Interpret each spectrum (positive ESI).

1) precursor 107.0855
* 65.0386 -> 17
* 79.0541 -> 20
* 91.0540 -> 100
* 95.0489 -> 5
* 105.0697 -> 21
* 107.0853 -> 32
The ion is C8H11+.
Fragment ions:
- 107.0853 = C8H11+ (precursor)
- 91.0540 = C7H7+ (loss of CH4)
- 79.0541 = C6H7+ (loss of C2H4)
- 65.0386 = C5H5+ (loss of C3H6)
Structure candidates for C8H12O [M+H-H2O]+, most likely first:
- 2,5-dimethylcyclohexa-2,4-dien-1-ol, CC1=CC=C(C)C(O)C1 (0.07)
- 1,5-dimethylcyclohexa-2,4-dien-1-ol, CC1=CC=CC(C)(O)C1 (0.06)
- 1,4-dimethylcyclohexa-2,4-dien-1-ol, CC1=CCC(C)(O)C=C1 (0.05)
- not listed (0.82)

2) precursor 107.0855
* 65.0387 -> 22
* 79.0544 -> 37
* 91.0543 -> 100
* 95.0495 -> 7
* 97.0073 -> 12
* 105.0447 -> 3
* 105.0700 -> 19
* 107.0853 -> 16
The ion is C8H11+.
Fragment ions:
- 107.0853 = C8H11+ (precursor)
- 91.0543 = C7H7+ (loss of CH4)
- 79.0544 = C6H7+ (loss of C2H4)
- 65.0387 = C5H5+ (loss of C3H6)
Structure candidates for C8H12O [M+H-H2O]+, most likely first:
- 2,5-dimethylcyclohexa-2,4-dien-1-ol, CC1=CC=C(C)C(O)C1 (0.07)
- 1,5-dimethylcyclohexa-2,4-dien-1-ol, CC1=CC=CC(C)(O)C1 (0.06)
- 1,4-dimethylcyclohexa-2,4-dien-1-ol, CC1=CCC(C)(O)C=C1 (0.05)
- not listed (0.82)

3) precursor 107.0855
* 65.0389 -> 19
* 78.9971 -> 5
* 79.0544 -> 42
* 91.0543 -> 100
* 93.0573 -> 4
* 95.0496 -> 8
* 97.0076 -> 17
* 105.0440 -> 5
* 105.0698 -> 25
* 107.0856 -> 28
The ion is C8H11+.
Fragment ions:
- 107.0856 = C8H11+ (precursor)
- 91.0543 = C7H7+ (loss of CH4)
- 79.0544 = C6H7+ (loss of C2H4)
- 65.0389 = C5H5+ (loss of C3H6)
Structure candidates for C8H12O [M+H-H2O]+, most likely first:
- 2,5-dimethylcyclohexa-2,4-dien-1-ol, CC1=CC=C(C)C(O)C1 (0.07)
- 1,5-dimethylcyclohexa-2,4-dien-1-ol, CC1=CC=CC(C)(O)C1 (0.06)
- 1,4-dimethylcyclohexa-2,4-dien-1-ol, CC1=CCC(C)(O)C=C1 (0.05)
- not listed (0.82)

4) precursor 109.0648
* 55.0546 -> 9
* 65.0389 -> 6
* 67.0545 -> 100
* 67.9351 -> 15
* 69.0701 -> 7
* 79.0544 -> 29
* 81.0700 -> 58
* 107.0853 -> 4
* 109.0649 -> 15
Likely formula C7H8O ([M+H]+, ion C7H9O+).
Fragment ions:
- 109.0649 = C7H9O+ (precursor)
- 81.0700 = C6H9+ (loss of CO)
- 79.0544 = C6H7+ (loss of CH2O)
- 67.0545 = C5H7+ (loss of C2H2O)
- 65.0389 = C5H5+ (loss of C2H4O)
- 55.0546 = C4H7+ (loss of C3H2O)

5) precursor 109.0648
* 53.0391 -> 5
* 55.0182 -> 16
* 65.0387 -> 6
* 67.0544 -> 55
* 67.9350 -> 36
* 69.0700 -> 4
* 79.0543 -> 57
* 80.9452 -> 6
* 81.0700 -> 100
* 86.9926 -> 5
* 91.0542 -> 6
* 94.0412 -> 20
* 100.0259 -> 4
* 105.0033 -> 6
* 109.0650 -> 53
Likely formula C7H8O ([M+H]+, ion C7H9O+).
Fragment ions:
- 109.0650 = C7H9O+ (precursor)
- 94.0412 = C6H6O+•
- 91.0542 = C7H7+ (loss of H2O)
- 81.0700 = C6H9+ (loss of CO)
- 79.0543 = C6H7+ (loss of CH2O)
- 67.0544 = C5H7+ (loss of C2H2O)
- 65.0387 = C5H5+ (loss of C2H4O)
- 55.0182 = C3H3O+ (loss of C4H6)
- 53.0391 = C4H5+ (loss of C3H4O)
Structure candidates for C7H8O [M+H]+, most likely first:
- Benzyl alcohol, OCc1ccccc1 (0.11)
- not listed (0.89)

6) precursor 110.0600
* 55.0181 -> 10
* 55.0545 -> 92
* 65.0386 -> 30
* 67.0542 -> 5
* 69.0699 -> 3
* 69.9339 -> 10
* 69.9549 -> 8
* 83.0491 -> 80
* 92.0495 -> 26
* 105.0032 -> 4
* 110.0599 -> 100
Likely formula C6H7NO ([M+H]+, ion C6H8NO+).
Fragment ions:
- 110.0599 = C6H8NO+ (precursor)
- 92.0495 = C6H6N+ (loss of H2O)
- 83.0491 = C5H7O+ (loss of HCN)
- 67.0542 = C5H7+ (loss of HNCO)
- 65.0386 = C5H5+ (loss of CH3NO)
- 55.0545 = C4H7+ (loss of C2HNO)
- 55.0181 = C3H3O+ (loss of C3H5N)
Structure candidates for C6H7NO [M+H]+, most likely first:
- 3-oxocyclopentanecarbonitrile, N#CC1CCC(=O)C1 (0.24)
- not listed (0.76)

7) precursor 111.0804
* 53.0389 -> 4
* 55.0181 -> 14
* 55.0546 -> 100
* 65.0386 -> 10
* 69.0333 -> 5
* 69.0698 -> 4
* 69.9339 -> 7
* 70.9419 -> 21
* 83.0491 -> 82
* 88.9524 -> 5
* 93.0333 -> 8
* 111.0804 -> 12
The ion is C7H11O+.
Fragment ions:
- 111.0804 = C7H11O+ (precursor)
- 83.0491 = C5H7O+ (loss of C2H4)
- 69.0333 = C4H5O+ (loss of C3H6)
- 65.0386 = C5H5+ (loss of C2H6O)
- 55.0546 = C4H7+ (loss of C3H4O)
- 55.0181 = C3H3O+ (loss of C4H8)

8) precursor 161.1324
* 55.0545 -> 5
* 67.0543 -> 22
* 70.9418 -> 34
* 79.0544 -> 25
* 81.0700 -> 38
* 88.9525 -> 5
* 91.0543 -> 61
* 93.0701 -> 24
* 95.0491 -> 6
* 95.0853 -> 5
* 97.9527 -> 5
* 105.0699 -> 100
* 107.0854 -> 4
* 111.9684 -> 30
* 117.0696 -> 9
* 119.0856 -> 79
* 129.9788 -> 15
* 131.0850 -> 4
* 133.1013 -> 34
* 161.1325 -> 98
The ion is C12H17+.
Fragment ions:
- 161.1325 = C12H17+ (precursor)
- 133.1013 = C10H13+ (loss of C2H4)
- 119.0856 = C9H11+ (loss of C3H6)
- 117.0696 = C9H9+ (loss of C3H8)
- 107.0854 = C8H11+ (loss of C4H6)
- 105.0699 = C8H9+ (loss of C4H8)
- 95.0853 = C7H11+ (loss of C5H6)
- 93.0701 = C7H9+ (loss of C5H8)
- 91.0543 = C7H7+ (loss of C5H10)
- 81.0700 = C6H9+ (loss of C6H8)
- 79.0544 = C6H7+ (loss of C6H10)
- 67.0543 = C5H7+ (loss of C7H10)
- 55.0545 = C4H7+ (loss of C8H10)

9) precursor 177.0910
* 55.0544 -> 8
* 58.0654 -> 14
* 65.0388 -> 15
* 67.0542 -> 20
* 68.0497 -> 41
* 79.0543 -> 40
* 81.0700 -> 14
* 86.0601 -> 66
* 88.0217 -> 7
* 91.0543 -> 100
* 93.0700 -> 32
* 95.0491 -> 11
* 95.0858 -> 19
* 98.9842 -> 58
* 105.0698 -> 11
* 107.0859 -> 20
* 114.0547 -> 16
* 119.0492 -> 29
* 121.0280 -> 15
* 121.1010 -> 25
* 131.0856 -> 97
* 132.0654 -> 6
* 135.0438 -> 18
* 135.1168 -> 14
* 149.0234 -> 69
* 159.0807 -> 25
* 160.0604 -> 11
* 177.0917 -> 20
The ion is C11H13O2+.
Fragment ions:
- 177.0917 = C11H13O2+ (precursor)
- 159.0807 = C11H11O+ (loss of H2O)
- 135.0438 = C8H7O2+ (loss of C3H6)
- 131.0856 = C10H11+ (loss of CH2O2)
- 121.1010 = C9H13+ (loss of C2O2)
- 121.0280 = C7H5O2+ (loss of C4H8)
- 119.0492 = C8H7O+ (loss of C3H6O)
- 107.0859 = C8H11+ (loss of C3H2O2)
- 105.0698 = C8H9+ (loss of C3H4O2)
- 95.0858 = C7H11+ (loss of C4H2O2)
- 95.0491 = C6H7O+ (loss of C5H6O)
- 93.0700 = C7H9+ (loss of C4H4O2)
- 91.0543 = C7H7+ (loss of C4H6O2)
- 81.0700 = C6H9+ (loss of C5H4O2)
- 79.0543 = C6H7+ (loss of C5H6O2)
- 67.0542 = C5H7+ (loss of C6H6O2)
- 65.0388 = C5H5+ (loss of C6H8O2)
- 55.0544 = C4H7+ (loss of C7H6O2)
Structure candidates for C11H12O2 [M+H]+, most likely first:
- Allyl phenylacetate, C=CCOC(=O)Cc1ccccc1 (0.11)
- 4-oxo-2-phenylpentanal, CC(=O)CC(C=O)c1ccccc1 (0.03)
- not listed (0.86)

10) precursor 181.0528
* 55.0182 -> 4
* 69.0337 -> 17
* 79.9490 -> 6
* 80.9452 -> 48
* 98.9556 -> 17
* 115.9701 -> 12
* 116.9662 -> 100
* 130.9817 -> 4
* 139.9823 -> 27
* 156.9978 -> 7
Not annotated.

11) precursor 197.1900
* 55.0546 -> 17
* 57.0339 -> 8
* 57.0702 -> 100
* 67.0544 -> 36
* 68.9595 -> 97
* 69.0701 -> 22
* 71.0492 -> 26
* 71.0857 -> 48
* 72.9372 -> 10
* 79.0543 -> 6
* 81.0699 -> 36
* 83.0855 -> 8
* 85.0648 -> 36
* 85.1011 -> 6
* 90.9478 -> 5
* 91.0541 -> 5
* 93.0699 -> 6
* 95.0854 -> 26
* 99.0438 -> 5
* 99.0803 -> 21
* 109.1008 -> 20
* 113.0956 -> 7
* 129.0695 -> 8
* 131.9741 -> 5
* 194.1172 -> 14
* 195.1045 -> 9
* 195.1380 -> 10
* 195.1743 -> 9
The ion is C13H25O+.
Fragment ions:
- 113.0956 = C7H13O+ (loss of C6H12)
- 109.1008 = C8H13+ (loss of C5H12O)
- 99.0803 = C6H11O+ (loss of C7H14)
- 95.0854 = C7H11+ (loss of C6H14O)
- 93.0699 = C7H9+ (loss of C6H16O)
- 85.1011 = C6H13+ (loss of C7H12O)
- 85.0648 = C5H9O+ (loss of C8H16)
- 83.0855 = C6H11+ (loss of C7H14O)
- 81.0699 = C6H9+ (loss of C7H16O)
- 79.0543 = C6H7+ (loss of C7H18O)
- 71.0857 = C5H11+ (loss of C8H14O)
- 71.0492 = C4H7O+ (loss of C9H18)
- 69.0701 = C5H9+ (loss of C8H16O)
- 67.0544 = C5H7+ (loss of C8H18O)
- 57.0702 = C4H9+ (loss of C9H16O)
- 57.0339 = C3H5O+ (loss of C10H20)
- 55.0546 = C4H7+ (loss of C9H18O)

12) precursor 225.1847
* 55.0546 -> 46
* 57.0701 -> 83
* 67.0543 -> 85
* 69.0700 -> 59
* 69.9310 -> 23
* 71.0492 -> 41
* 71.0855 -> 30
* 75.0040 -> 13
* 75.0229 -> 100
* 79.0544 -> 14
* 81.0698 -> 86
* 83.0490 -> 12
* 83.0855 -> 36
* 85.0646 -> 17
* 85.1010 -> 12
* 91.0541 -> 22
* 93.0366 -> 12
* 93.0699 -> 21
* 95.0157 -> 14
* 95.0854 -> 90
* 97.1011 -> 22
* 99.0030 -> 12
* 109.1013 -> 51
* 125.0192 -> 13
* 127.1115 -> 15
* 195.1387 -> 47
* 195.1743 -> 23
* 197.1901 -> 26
The ion is C14H25O2+.
Fragment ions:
- 197.1901 = C13H25O+ (loss of CO)
- 195.1743 = C13H23O+ (loss of CH2O)
- 195.1387 = C12H19O2+ (loss of C2H6)
- 127.1115 = C8H15O+ (loss of C6H10O)
- 109.1013 = C8H13+ (loss of C6H12O2)
- 97.1011 = C7H13+ (loss of C7H12O2)
- 95.0854 = C7H11+ (loss of C7H14O2)
- 93.0699 = C7H9+ (loss of C7H16O2)
- 91.0541 = C7H7+ (loss of C7H18O2)
- 85.1010 = C6H13+ (loss of C8H12O2)
- 85.0646 = C5H9O+ (loss of C9H16O)
- 83.0855 = C6H11+ (loss of C8H14O2)
- 83.0490 = C5H7O+ (loss of C9H18O)
- 81.0698 = C6H9+ (loss of C8H16O2)
- 79.0544 = C6H7+ (loss of C8H18O2)
- 71.0855 = C5H11+ (loss of C9H14O2)
- 71.0492 = C4H7O+ (loss of C10H18O)
- 69.0700 = C5H9+ (loss of C9H16O2)
- 67.0543 = C5H7+ (loss of C9H18O2)
- 57.0701 = C4H9+ (loss of C10H16O2)
- 55.0546 = C4H7+ (loss of C10H18O2)

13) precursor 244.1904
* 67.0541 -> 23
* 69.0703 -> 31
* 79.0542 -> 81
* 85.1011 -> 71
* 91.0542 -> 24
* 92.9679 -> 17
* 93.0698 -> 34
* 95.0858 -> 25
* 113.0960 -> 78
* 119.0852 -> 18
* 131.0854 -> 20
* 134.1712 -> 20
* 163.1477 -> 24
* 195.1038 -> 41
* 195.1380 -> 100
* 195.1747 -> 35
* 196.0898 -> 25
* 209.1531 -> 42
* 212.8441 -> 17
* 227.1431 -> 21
The ion is C13H26NO3+.
Fragment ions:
- 209.1531 = C13H21O2+ (loss of H2O + NH3)
- 195.1380 = C12H19O2+ (loss of CH7NO)
- 163.1477 = C12H19+ (loss of CH7NO3)
- 131.0854 = C10H11+ (loss of C3H15NO3)
- 119.0852 = C9H11+ (loss of C4H15NO3)
- 113.0960 = C7H13O+ (loss of C6H13NO2)
- 95.0858 = C7H11+ (loss of C6H15NO3)
- 93.0698 = C7H9+ (loss of C6H17NO3)
- 91.0542 = C7H7+ (loss of C6H19NO3)
- 85.1011 = C6H13+ (loss of C7H13NO3)
- 79.0542 = C6H7+ (loss of C7H19NO3)
- 69.0703 = C5H9+ (loss of C8H17NO3)
- 67.0541 = C5H7+ (loss of C8H19NO3)

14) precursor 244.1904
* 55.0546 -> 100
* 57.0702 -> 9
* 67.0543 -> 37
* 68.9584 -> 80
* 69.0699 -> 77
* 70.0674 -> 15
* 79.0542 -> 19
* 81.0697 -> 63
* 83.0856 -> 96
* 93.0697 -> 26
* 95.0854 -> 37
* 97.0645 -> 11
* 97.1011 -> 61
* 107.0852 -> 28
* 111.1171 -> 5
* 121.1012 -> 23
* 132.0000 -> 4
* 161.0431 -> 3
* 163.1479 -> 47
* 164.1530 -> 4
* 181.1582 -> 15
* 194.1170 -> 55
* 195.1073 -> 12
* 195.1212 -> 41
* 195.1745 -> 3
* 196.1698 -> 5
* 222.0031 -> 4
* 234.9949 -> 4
The ion is C13H26NO3+.
Fragment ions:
- 196.1698 = C12H22NO+ (loss of CH4O2)
- 181.1582 = C12H21O+ (loss of CH5NO2)
- 163.1479 = C12H19+ (loss of CH7NO3)
- 121.1012 = C9H13+ (loss of C4H13NO3)
- 111.1171 = C8H15+ (loss of C5H11NO3)
- 107.0852 = C8H11+ (loss of C5H15NO3)
- 97.1011 = C7H13+ (loss of C6H13NO3)
- 97.0645 = C6H9O+ (loss of C7H17NO2)
- 95.0854 = C7H11+ (loss of C6H15NO3)
- 93.0697 = C7H9+ (loss of C6H17NO3)
- 83.0856 = C6H11+ (loss of C7H15NO3)
- 81.0697 = C6H9+ (loss of C7H17NO3)
- 79.0542 = C6H7+ (loss of C7H19NO3)
- 69.0699 = C5H9+ (loss of C8H17NO3)
- 67.0543 = C5H7+ (loss of C8H19NO3)
- 57.0702 = C4H9+ (loss of C9H17NO3)
- 55.0546 = C4H7+ (loss of C9H19NO3)
